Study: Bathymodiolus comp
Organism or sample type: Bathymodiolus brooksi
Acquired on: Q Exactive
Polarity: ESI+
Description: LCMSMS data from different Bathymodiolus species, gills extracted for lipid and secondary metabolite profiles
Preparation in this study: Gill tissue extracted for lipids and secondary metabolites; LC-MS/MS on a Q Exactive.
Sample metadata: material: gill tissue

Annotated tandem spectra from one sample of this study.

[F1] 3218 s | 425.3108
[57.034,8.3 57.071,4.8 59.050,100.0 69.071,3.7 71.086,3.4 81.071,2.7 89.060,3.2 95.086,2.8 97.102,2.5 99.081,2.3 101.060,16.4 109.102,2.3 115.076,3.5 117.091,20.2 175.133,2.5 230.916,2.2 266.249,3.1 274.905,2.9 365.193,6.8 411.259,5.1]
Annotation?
PPG (7), CC(O)COC(C)COC(C)COC(C)COC(C)COC(C)COC(C)CO or a close isomer (C21H44O8, [M+H]+). Likely class: Organooxygen compounds. (p = 0.92).
Chance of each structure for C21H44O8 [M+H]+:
- PPG (7), CC(O)COC(C)COC(C)COC(C)COC(C)COC(C)COC(C)CO (0.48)
- none of these (0.52)
Annotated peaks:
- 57.034: C3H5O+
- 57.071: C4H9+
- 59.050: C3H7O+
- 101.060: C5H9O2+
- 117.091: C6H13O2+

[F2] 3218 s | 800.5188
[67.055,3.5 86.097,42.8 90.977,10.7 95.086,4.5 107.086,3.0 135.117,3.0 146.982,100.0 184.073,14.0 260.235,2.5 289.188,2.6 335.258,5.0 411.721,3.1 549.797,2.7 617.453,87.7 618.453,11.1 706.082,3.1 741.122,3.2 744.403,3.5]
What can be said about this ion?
Likely formula C44H76NO8P ([M+Na]+, ion C44H76NNaO8P+). Likely class: Glycerophospholipids. (p = 0.91).
Annotated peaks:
- 86.097: C5H12N+
- 95.086: C7H11+
- 146.982: C2H5NaO4P+
- 335.258: C21H35O3+

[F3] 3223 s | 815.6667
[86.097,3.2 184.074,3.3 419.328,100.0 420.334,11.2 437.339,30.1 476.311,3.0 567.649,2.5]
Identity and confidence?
Ion formula C56H88NaO2+; adduct and structure open. Likely class: Steroids and steroid derivatives. (p = 0.98).
Annotated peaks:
- 419.328: C28H44NaO+
- 437.339: C28H46NaO2+
